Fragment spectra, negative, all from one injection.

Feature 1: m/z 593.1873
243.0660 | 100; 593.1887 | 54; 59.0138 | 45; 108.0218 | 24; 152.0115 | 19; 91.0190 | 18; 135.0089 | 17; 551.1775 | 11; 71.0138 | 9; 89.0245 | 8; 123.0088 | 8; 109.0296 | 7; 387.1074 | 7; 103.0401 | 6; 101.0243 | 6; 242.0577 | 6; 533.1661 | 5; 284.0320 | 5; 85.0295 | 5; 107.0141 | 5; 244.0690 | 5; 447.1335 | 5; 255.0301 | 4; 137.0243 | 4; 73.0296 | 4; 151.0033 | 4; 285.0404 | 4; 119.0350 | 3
Likely formula C28H34O14 ([M-H]-, ion C28H33O14-). Estimated probability 0.98. Energy setting: 27.5.

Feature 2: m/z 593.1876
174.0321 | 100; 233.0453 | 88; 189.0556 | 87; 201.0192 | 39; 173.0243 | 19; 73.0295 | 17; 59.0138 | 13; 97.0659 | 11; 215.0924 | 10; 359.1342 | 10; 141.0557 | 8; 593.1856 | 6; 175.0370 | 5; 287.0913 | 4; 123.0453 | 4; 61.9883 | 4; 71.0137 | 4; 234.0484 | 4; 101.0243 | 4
Likely formula C28H34O14 ([M-H]-, ion C28H33O14-). Estimated probability 0.99. Energy setting: 27.5.

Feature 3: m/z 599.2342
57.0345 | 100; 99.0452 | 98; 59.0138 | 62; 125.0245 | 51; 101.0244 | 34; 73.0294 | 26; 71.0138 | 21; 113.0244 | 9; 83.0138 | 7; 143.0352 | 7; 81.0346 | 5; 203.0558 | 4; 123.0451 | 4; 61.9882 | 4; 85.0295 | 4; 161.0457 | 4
Fragment formulas: 99.0452 C5H7O2-, 59.0138 C2H3O2-, 57.0345 C3H5O-. The ion is C28H39O14-. Estimated probability 0.99. Energy setting: 27.5.
Chance of each structure: Cc1cc(=O)c(OC2OC(COC(=O)CC(C)(O)CC(=O)O)C(O)C(O)C2O)cc2c1CC(C(C)(C)O)CC2 as [M+HCOO]- 14%; CC1=CC(=O)CC(C)(C)C1C=CC(C)OC1OC(COC(=O)CC(=O)O)C(O)C(OC(=O)CC(C)(O)CC(=O)O)C1O as [M-H]- (in silico) 13%; other 73%

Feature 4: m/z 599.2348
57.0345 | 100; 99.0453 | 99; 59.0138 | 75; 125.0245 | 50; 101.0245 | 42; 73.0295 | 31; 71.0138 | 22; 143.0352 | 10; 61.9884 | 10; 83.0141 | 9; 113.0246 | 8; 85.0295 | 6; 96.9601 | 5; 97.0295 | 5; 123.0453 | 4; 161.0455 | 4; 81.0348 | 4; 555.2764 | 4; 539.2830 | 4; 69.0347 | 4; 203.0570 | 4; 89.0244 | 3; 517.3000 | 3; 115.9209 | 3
The ion is C28H39O14-. Estimated probability 0.99. Energy setting: 27.5.

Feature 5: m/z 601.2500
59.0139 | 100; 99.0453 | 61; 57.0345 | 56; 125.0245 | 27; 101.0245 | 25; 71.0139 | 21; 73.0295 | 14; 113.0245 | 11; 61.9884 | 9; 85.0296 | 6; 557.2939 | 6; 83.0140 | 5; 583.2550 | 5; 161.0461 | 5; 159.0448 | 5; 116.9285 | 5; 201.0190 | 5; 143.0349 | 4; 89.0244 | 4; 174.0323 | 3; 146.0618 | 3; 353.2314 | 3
The ion is C28H41O14-. Estimated probability 1.00. Energy setting: 27.5.

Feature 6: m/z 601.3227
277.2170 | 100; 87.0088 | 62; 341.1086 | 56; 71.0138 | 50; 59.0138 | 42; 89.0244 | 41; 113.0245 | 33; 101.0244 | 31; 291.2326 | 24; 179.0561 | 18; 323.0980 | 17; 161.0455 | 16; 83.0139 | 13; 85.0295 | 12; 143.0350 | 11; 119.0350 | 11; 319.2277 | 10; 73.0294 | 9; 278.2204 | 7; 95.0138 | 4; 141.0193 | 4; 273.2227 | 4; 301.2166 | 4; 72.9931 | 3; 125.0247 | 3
Likely formula C30H50O12 ([M-H]-, ion C30H49O12-). Estimated probability 0.98. Energy setting: 27.5.
Chance of each structure for C30H50O12 [M-H]-: CCC=CCC=CCC=CCCCCCCCC(=O)OCC1OC(OC2(CO)OC(CO)C(O)C2O)C(O)C(O)C1O 11%; CCC=CCC=CCC=CCCCCCCCC(=O)OCC1OC(CO)(OC2OC(CO)C(O)C(O)C2O)C(O)C1O 4%; other 85%

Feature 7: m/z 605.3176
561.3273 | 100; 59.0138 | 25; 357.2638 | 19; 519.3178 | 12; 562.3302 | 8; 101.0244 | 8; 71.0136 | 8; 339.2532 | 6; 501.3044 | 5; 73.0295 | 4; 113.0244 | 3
Fragment formulas: 561.3273 C28H49O11-, 519.3178 C26H47O10-, 101.0244 C4H5O3-, 59.0138 C2H3O2-. Likely formula C29H50O13 ([M-H]-, ion C29H49O13-). Estimated probability 0.94. Energy setting: 27.5.

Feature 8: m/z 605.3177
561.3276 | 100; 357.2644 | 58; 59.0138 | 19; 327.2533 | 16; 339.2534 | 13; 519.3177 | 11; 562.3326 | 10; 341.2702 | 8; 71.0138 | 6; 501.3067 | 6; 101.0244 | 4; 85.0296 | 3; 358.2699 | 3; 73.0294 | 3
Assigned ions: 561.3276 C28H49O11-, 519.3177 C26H47O10-, 357.2644 C20H37O5-, 341.2702 C20H37O4-, 71.0138 C3H3O2-, 59.0138 C2H3O2-. Likely formula C29H50O13 ([M-H]-, ion C29H49O13-). Likely class: Prenol lipids. Estimated probability 0.92. Energy setting: 27.5.

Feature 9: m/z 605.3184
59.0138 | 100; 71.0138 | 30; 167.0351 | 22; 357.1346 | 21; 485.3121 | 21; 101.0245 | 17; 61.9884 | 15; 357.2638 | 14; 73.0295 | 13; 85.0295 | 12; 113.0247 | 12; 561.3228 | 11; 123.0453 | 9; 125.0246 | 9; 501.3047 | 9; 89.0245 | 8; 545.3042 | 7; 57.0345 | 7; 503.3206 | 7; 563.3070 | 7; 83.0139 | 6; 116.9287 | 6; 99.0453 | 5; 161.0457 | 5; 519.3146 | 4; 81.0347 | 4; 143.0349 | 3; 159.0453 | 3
The ion is C29H49O13-. Estimated probability 0.93. Energy setting: 27.5.

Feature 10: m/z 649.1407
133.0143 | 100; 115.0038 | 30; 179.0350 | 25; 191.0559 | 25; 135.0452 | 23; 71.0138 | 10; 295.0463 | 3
Fragments: 191.0559 C7H11O6-, 179.0350 C9H7O4-, 133.0143 C4H5O5-, 115.0038 C4H3O4-. Likely formula C29H30O17 ([M-H]-, ion C29H29O17-). Estimated probability 0.94. Energy setting: 27.5.

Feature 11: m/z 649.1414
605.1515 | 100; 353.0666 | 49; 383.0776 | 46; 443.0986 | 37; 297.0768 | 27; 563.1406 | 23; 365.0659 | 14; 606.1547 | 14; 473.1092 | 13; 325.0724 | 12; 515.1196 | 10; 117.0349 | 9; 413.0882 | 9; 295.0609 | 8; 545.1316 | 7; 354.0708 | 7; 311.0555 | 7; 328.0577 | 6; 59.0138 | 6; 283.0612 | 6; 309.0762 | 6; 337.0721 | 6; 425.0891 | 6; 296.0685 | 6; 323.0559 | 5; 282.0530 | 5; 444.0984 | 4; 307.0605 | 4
Fragment formulas: 605.1515 C28H29O15-, 563.1406 C26H27O14-, 443.0986 C22H19O10-, 383.0776 C20H15O8-, 353.0666 C19H13O7-, 297.0768 C17H13O5-. Likely formula C29H30O17 ([M-H]-, ion C29H29O17-). Estimated probability 1.00. Energy setting: 27.5.
Chance of each structure for C29H30O17 [M-H]-: O=C(O)CC(=O)OCC1OC(c2c(O)c(C3OCC(O)C(O)C3O)c(O)c3c(=O)cc(-c4ccc(O)cc4)oc23)C(O)C(O)C1O (in silico) 9%; O=C(O)CC(=O)OCC1OC(c2c(O)c(C3OCC(O)C(O)C3O)c3oc(-c4ccc(O)cc4)cc(=O)c3c2O)C(O)C(O)C1O (in silico) 7%; other 84%

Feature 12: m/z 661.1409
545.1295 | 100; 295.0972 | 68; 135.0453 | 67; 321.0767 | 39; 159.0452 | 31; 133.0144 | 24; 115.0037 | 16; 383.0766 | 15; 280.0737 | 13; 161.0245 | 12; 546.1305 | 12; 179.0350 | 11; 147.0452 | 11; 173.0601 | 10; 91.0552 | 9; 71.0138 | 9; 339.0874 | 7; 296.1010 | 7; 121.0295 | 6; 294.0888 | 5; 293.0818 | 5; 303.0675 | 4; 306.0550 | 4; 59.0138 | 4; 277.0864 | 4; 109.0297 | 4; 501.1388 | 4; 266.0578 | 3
Likely formula C30H30O17 ([M-H]-, ion C30H29O17-). Estimated probability 0.98. Energy setting: 27.5.

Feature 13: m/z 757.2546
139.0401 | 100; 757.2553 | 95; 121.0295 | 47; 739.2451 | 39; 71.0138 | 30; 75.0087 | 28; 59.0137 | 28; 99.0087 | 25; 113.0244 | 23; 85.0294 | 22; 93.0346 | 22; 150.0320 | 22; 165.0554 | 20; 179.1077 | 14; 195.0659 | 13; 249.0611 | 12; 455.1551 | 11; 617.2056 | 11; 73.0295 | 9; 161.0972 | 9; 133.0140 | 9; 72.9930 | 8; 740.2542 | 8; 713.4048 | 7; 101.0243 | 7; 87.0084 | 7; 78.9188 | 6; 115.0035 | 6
Peaks explained: 739.2451 C34H43O18-, 139.0401 C7H7O3-, 121.0295 C7H5O2-, 75.0087 C2H3O3-, 71.0138 C3H3O2-, 59.0137 C2H3O2-. Likely formula C34H46O19 ([M-H]-, ion C34H45O19-). Estimated probability 0.99. Energy setting: 27.5.

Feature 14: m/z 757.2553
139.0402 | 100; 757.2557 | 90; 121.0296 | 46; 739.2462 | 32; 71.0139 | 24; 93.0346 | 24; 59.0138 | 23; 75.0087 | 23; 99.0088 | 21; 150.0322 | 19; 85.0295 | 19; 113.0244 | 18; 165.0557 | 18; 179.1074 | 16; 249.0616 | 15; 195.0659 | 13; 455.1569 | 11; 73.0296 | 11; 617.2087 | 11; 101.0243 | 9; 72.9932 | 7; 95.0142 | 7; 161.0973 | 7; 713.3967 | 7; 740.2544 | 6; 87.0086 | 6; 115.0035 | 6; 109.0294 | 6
Assigned ions: 739.2462 C34H43O18-, 139.0402 C7H7O3-, 121.0296 C7H5O2-, 71.0139 C3H3O2-. Likely formula C34H46O19 ([M-H]-, ion C34H45O19-). Estimated probability 0.99. Energy setting: 27.5.

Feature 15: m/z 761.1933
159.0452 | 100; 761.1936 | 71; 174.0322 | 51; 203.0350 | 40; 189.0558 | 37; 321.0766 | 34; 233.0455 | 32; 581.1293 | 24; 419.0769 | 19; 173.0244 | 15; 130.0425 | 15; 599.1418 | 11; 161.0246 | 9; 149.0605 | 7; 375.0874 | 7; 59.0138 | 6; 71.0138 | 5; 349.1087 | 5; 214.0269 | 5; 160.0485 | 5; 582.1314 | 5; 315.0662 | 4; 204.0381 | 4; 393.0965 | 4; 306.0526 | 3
Assigned ions: 321.0766 C19H13O5-, 203.0350 C11H7O4-, 189.0558 C11H9O3-, 159.0452 C10H7O2-. Likely formula C35H38O19 ([M-H]-, ion C35H37O19-). Estimated probability 0.96. Energy setting: 27.5.

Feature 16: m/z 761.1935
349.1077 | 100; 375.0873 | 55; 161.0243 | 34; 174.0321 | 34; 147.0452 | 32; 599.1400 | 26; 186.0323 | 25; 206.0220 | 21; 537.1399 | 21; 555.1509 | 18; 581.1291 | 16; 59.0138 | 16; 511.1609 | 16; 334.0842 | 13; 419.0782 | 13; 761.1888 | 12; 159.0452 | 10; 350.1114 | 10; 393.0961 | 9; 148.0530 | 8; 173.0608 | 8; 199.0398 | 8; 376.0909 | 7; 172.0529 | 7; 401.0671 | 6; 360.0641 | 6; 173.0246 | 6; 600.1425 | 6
Peaks explained: 599.1400 C29H27O14-, 537.1399 C28H25O11-, 375.0873 C22H15O6-, 349.1077 C21H17O5-, 161.0243 C9H5O3-, 147.0452 C9H7O2-. Likely formula C35H38O19 ([M-H]-, ion C35H37O19-). Estimated probability 0.95. Energy setting: 27.5.

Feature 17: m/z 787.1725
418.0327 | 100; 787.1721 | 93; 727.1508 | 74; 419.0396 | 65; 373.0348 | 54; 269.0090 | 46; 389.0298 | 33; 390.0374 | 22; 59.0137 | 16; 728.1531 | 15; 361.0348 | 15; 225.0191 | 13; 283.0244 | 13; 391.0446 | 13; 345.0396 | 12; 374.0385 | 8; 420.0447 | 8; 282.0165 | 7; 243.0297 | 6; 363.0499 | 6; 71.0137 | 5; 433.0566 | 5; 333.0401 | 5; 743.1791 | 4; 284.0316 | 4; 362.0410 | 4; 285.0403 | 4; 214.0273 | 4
The ion is C36H35O20-. Estimated probability 0.93. Energy setting: 27.5.

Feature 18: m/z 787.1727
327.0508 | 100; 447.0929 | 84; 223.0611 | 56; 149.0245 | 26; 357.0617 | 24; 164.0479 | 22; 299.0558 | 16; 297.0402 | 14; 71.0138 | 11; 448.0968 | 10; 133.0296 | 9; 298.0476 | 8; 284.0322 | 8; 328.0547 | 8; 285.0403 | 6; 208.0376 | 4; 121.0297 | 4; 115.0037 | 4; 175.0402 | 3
Likely formula C36H36O20 ([M-H]-, ion C36H35O20-). Estimated probability 0.91. Energy setting: 27.5.

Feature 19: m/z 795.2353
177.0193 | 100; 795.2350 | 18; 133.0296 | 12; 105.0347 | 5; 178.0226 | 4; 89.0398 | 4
Likely formula C36H44O20 ([M-H]-, ion C36H43O20-). Estimated probability 0.95. Energy setting: 27.5.

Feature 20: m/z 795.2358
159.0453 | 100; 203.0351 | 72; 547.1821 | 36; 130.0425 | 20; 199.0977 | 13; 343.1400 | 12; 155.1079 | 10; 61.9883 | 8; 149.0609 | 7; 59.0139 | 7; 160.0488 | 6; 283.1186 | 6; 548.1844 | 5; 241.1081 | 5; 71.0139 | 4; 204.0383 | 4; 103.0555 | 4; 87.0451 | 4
Likely formula C36H44O20 ([M-H]-, ion C36H43O20-). Estimated probability 0.97. Energy setting: 27.5.

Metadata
Species named by the depositors: Ficus carica
Acquired on: Q Exactive
Title: Reference metabolome of Ficus carica, several tissues, redundant spectra removed
